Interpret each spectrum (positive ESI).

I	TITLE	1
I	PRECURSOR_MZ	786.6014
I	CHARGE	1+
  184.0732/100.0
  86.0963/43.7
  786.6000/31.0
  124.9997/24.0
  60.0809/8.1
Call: phosphatidylcholine; PC 36:2; C44H84NO8P; [M+H]+. Sum composition; the individual chains are not resolved. Retention 436 s.
Fragment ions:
- m/z 786.6000 precursor
- m/z 184.0732 C5H15NO4P+
- m/z 124.9997 C2H6O4P+
- m/z 86.0963 C5H12N+
- m/z 60.0809 C3H10N+

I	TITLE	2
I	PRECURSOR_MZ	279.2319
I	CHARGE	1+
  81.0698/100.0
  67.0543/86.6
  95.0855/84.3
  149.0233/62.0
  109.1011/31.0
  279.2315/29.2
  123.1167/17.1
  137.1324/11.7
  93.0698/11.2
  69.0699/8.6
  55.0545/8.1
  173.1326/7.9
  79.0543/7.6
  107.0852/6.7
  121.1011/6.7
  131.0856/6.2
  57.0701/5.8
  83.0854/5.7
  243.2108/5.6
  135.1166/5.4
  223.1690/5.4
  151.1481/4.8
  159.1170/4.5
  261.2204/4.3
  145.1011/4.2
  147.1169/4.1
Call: Ion formula C18H31O2+; adduct and structure open. Retention 438 s.
Fragment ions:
- m/z 279.2315 precursor
- m/z 261.2204 C18H29O+ (H2O lost)
- m/z 243.2108 C18H27+ (2 H2O lost)
- m/z 223.1690 C14H23O2+ (C4H8 lost)
- m/z 151.1481 C11H19+
- m/z 147.1169 C11H15+
- m/z 145.1011 C11H13+
- m/z 137.1324 C10H17+
- m/z 135.1166 C10H15+
- m/z 131.0856 C10H11+
- m/z 123.1167 C9H15+
- m/z 121.1011 C9H13+
- m/z 109.1011 C8H13+
- m/z 107.0852 C8H11+
- m/z 95.0855 C7H11+
- m/z 93.0698 C7H9+
- m/z 83.0854 C6H11+
- m/z 81.0698 C6H9+
- m/z 79.0543 C6H7+
- m/z 69.0699 C5H9+
- m/z 67.0543 C5H7+
- m/z 57.0701 C4H9+
- m/z 55.0545 C4H7+

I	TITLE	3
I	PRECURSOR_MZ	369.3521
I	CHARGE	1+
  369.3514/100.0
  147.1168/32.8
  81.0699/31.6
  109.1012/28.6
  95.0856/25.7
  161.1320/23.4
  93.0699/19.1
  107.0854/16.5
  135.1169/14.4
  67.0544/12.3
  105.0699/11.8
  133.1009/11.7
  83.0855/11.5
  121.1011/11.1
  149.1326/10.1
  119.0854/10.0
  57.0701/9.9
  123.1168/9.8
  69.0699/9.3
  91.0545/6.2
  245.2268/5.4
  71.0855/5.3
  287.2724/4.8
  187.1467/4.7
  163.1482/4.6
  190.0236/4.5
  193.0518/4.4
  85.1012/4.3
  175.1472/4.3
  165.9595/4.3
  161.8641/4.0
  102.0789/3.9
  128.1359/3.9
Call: Ion formula C27H45+; adduct and structure open. Retention 439 s.
Fragment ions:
- m/z 369.3514 precursor
- m/z 287.2724 C21H35+ (C6H10 lost)
- m/z 245.2268 C18H29+
- m/z 175.1472 C13H19+
- m/z 163.1482 C12H19+
- m/z 161.1320 C12H17+
- m/z 149.1326 C11H17+
- m/z 147.1168 C11H15+
- m/z 135.1169 C10H15+
- m/z 133.1009 C10H13+
- m/z 123.1168 C9H15+
- m/z 121.1011 C9H13+
- m/z 119.0854 C9H11+
- m/z 109.1012 C8H13+
- m/z 107.0854 C8H11+
- m/z 105.0699 C8H9+
- m/z 95.0856 C7H11+
- m/z 93.0699 C7H9+
- m/z 91.0545 C7H7+
- m/z 85.1012 C6H13+
- m/z 83.0855 C6H11+
- m/z 81.0699 C6H9+
- m/z 71.0855 C5H11+
- m/z 69.0699 C5H9+
- m/z 67.0544 C5H7+
- m/z 57.0701 C4H9+

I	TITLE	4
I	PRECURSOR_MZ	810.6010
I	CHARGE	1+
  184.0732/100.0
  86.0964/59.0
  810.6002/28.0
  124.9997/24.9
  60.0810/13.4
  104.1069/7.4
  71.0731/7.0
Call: [M+H]+ of PC 38:4, C46H84NO8P (rule-based lipid annotation). Sum composition; the individual chains are not resolved. Retention 440 s.
Fragment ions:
- m/z 810.6002 precursor
- m/z 184.0732 C5H15NO4P+
- m/z 124.9997 C2H6O4P+
- m/z 104.1069 C5H14NO+
- m/z 86.0964 C5H12N+
- m/z 60.0810 C3H10N+

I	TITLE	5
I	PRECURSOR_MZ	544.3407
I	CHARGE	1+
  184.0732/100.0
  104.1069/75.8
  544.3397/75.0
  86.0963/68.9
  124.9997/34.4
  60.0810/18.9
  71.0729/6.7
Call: Fragments are those of a lysophosphatidylcholine. Mass fits LPC 20:4, C28H50NO7P, as [M+H]+. The chain is known only by its carbons and double bonds. Retention 442 s.
Fragment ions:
- m/z 544.3397 precursor
- m/z 184.0732 C5H15NO4P+
- m/z 124.9997 C2H6O4P+
- m/z 104.1069 C5H14NO+
- m/z 86.0963 C5H12N+
- m/z 60.0810 C3H10N+

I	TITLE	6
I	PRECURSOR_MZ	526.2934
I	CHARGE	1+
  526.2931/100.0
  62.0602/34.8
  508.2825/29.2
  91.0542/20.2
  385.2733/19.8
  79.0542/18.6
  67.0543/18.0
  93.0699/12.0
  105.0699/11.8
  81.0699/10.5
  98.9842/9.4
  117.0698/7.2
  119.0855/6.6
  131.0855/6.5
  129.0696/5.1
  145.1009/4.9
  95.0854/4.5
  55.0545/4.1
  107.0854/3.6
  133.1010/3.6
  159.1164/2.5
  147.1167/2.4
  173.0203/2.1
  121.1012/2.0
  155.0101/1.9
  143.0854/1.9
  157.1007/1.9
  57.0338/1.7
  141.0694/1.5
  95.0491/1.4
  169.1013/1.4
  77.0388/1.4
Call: Lipid: LPE 22:6 (C27H44NO7P, [M+H]+). Retention 442 s.
Fragment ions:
- m/z 526.2931 precursor
- m/z 508.2825 C27H43NO6P+ (H2O lost)
- m/z 385.2733 C25H37O3+
- m/z 173.0203 C3H10O6P+
- m/z 169.1013 C13H13+
- m/z 159.1164 C12H15+
- m/z 157.1007 C12H13+
- m/z 155.0101 C3H8O5P+
- m/z 147.1167 C11H15+
- m/z 145.1009 C11H13+
- m/z 143.0854 C11H11+
- m/z 141.0694 C11H9+
- m/z 133.1010 C10H13+
- m/z 131.0855 C10H11+
- m/z 129.0696 C10H9+
- m/z 121.1012 C9H13+
- m/z 119.0855 C9H11+
- m/z 117.0698 C9H9+
- m/z 107.0854 C8H11+
- m/z 105.0699 C8H9+
- m/z 98.9842 H4O4P+
- m/z 95.0854 C7H11+
- m/z 95.0491 C6H7O+
- m/z 93.0699 C7H9+
- m/z 91.0542 C7H7+
- m/z 81.0699 C6H9+
- m/z 79.0542 C6H7+
- m/z 77.0388 C6H5+
- m/z 67.0543 C5H7+
- m/z 62.0602 C2H8NO+
- m/z 57.0338 C3H5O+
- m/z 55.0545 C4H7+

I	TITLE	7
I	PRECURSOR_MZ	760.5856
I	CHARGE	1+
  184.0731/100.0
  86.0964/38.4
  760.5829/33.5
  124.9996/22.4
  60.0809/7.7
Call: Lipid: PC 34:1 (C42H82NO8P, [M+H]+). Sum composition; the individual chains are not resolved. Retention 442 s.
Fragment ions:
- m/z 760.5829 precursor
- m/z 184.0731 C5H15NO4P+
- m/z 124.9996 C2H6O4P+
- m/z 86.0964 C5H12N+
- m/z 60.0809 C3H10N+

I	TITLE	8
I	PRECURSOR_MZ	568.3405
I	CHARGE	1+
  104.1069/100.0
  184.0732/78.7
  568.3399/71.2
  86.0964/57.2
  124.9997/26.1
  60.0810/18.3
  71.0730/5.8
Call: Level 3: LPC 22:6 | C30H50NO7P | [M+H]+. Double-bond position and branching are not determined. Retention 443 s.
Fragment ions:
- m/z 568.3399 precursor
- m/z 184.0732 C5H15NO4P+
- m/z 124.9997 C2H6O4P+
- m/z 104.1069 C5H14NO+
- m/z 86.0964 C5H12N+
- m/z 60.0810 C3H10N+

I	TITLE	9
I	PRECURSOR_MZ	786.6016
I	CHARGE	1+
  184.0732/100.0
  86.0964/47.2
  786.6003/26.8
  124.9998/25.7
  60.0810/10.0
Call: PC 36:2, C44H84NO8P, [M+H]+; phosphatidylcholine by its class-specific fragments. Only the total of carbons and double bonds is known. Retention 443 s.
Fragment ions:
- m/z 786.6003 precursor
- m/z 184.0732 C5H15NO4P+
- m/z 124.9998 C2H6O4P+
- m/z 86.0964 C5H12N+
- m/z 60.0810 C3H10N+

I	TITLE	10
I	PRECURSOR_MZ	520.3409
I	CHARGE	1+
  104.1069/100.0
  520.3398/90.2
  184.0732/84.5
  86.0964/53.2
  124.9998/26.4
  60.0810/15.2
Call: Level 3: LPC 18:2 | C26H50NO7P | [M+H]+. Retention 444 s.
Fragment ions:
- m/z 520.3398 precursor
- m/z 184.0732 C5H15NO4P+
- m/z 124.9998 C2H6O4P+
- m/z 104.1069 C5H14NO+
- m/z 86.0964 C5H12N+
- m/z 60.0810 C3H10N+

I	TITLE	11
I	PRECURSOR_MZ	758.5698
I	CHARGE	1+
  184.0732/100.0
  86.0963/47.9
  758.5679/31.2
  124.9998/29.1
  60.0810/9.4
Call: Fragments are those of a phosphatidylcholine. Mass fits PC 34:2, C42H80NO8P, as [M+H]+. Only the total of carbons and double bonds is known. Retention 445 s.
Fragment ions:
- m/z 758.5679 precursor
- m/z 184.0732 C5H15NO4P+
- m/z 124.9998 C2H6O4P+
- m/z 86.0963 C5H12N+
- m/z 60.0810 C3H10N+

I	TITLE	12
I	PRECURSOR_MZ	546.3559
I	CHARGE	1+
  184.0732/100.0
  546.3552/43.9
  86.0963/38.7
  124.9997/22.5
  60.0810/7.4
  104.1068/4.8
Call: Level 3: LPC 20:3 | C28H52NO7P | [M+H]+. Double-bond position and branching are not determined. Retention 446 s.
Fragment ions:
- m/z 546.3552 precursor
- m/z 184.0732 C5H15NO4P+
- m/z 124.9997 C2H6O4P+
- m/z 104.1068 C5H14NO+
- m/z 86.0963 C5H12N+
- m/z 60.0810 C3H10N+

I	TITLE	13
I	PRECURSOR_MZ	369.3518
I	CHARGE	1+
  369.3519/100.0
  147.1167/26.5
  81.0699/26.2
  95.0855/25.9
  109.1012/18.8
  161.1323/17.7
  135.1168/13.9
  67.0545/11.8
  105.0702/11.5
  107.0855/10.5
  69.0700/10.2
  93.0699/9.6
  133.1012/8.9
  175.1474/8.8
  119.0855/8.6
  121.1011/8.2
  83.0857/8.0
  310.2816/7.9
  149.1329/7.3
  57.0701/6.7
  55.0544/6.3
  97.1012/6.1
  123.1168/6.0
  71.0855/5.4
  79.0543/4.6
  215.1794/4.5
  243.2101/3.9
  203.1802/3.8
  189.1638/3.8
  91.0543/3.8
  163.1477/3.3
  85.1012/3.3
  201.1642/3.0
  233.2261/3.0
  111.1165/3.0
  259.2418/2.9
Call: Ion formula C27H45+; adduct and structure open. Retention 447 s.
Fragment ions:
- m/z 369.3519 precursor
- m/z 259.2418 C19H31+
- m/z 243.2101 C18H27+
- m/z 233.2261 C17H29+
- m/z 215.1794 C16H23+
- m/z 203.1802 C15H23+
- m/z 201.1642 C15H21+
- m/z 189.1638 C14H21+
- m/z 175.1474 C13H19+
- m/z 163.1477 C12H19+
- m/z 161.1323 C12H17+
- m/z 149.1329 C11H17+
- m/z 147.1167 C11H15+
- m/z 135.1168 C10H15+
- m/z 133.1012 C10H13+
- m/z 123.1168 C9H15+
- m/z 121.1011 C9H13+
- m/z 119.0855 C9H11+
- m/z 111.1165 C8H15+
- m/z 109.1012 C8H13+
- m/z 107.0855 C8H11+
- m/z 105.0702 C8H9+
- m/z 97.1012 C7H13+
- m/z 95.0855 C7H11+
- m/z 93.0699 C7H9+
- m/z 91.0543 C7H7+
- m/z 85.1012 C6H13+
- m/z 83.0857 C6H11+
- m/z 81.0699 C6H9+
- m/z 79.0543 C6H7+
- m/z 71.0855 C5H11+
- m/z 69.0700 C5H9+
- m/z 67.0545 C5H7+
- m/z 57.0701 C4H9+
- m/z 55.0544 C4H7+

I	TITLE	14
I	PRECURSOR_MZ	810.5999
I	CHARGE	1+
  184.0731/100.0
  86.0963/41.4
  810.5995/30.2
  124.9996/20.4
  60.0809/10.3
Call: PC 38:4, C46H84NO8P, [M+H]+; phosphatidylcholine by its class-specific fragments. Retention 447 s.
Fragment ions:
- m/z 810.5995 precursor
- m/z 184.0731 C5H15NO4P+
- m/z 124.9996 C2H6O4P+
- m/z 86.0963 C5H12N+
- m/z 60.0809 C3H10N+

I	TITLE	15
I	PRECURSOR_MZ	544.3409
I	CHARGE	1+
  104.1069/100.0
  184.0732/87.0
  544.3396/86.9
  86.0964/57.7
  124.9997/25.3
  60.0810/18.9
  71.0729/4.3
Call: [M+H]+ of LPC 20:4, C28H50NO7P (rule-based lipid annotation). Double-bond position and branching are not determined. Retention 448 s.
Fragment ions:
- m/z 544.3396 precursor
- m/z 184.0732 C5H15NO4P+
- m/z 124.9997 C2H6O4P+
- m/z 104.1069 C5H14NO+
- m/z 86.0964 C5H12N+
- m/z 60.0810 C3H10N+

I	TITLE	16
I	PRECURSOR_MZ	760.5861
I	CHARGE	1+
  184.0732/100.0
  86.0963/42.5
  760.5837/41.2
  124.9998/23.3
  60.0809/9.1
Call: Lipid: PC 34:1 (C42H82NO8P, [M+H]+). Only the total of carbons and double bonds is known. Retention 449 s.
Fragment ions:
- m/z 760.5837 precursor
- m/z 184.0732 C5H15NO4P+
- m/z 124.9998 C2H6O4P+
- m/z 86.0963 C5H12N+
- m/z 60.0809 C3H10N+

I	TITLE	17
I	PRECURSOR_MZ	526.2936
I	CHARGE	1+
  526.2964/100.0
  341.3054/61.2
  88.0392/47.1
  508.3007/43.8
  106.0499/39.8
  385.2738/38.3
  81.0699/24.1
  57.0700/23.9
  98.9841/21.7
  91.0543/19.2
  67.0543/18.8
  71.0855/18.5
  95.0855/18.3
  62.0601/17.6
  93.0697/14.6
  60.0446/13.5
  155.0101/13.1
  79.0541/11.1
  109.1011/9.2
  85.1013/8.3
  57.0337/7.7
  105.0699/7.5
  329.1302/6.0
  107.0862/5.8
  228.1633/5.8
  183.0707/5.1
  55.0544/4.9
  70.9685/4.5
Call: LPE 22:6, C27H44NO7P, [M+H]+; lysophosphatidylethanolamine by its class-specific fragments. Double-bond position and branching are not determined. Retention 449 s.
Fragment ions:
- m/z 526.2964 precursor
- m/z 385.2738 C25H37O3+
- m/z 341.3054 C21H41O3+
- m/z 155.0101 C3H8O5P+
- m/z 109.1011 C8H13+
- m/z 107.0862 C8H11+
- m/z 106.0499 C3H8NO3+
- m/z 105.0699 C8H9+
- m/z 98.9841 H4O4P+
- m/z 95.0855 C7H11+
- m/z 93.0697 C7H9+
- m/z 91.0543 C7H7+
- m/z 88.0392 C3H6NO2+
- m/z 85.1013 C6H13+
- m/z 81.0699 C6H9+
- m/z 79.0541 C6H7+
- m/z 71.0855 C5H11+
- m/z 67.0543 C5H7+
- m/z 62.0601 C2H8NO+
- m/z 60.0446 C2H6NO+
- m/z 57.0700 C4H9+
- m/z 57.0337 C3H5O+
- m/z 55.0544 C4H7+

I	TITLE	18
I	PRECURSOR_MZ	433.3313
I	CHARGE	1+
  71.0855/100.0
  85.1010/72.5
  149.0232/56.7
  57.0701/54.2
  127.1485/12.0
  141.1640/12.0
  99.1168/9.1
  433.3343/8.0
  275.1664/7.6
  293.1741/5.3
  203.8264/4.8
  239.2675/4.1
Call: Ion formula C27H45O4+; adduct and structure open. Retention 449 s.
Fragment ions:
- m/z 433.3343 precursor
- m/z 293.1741 C17H25O4+
- m/z 149.0232 C8H5O3+
- m/z 141.1640 C10H21+
- m/z 127.1485 C9H19+
- m/z 99.1168 C7H15+
- m/z 85.1010 C6H13+
- m/z 71.0855 C5H11+
- m/z 57.0701 C4H9+

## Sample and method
Organism or sample type: Mus musculus
Instrument: Q Exactive
Study: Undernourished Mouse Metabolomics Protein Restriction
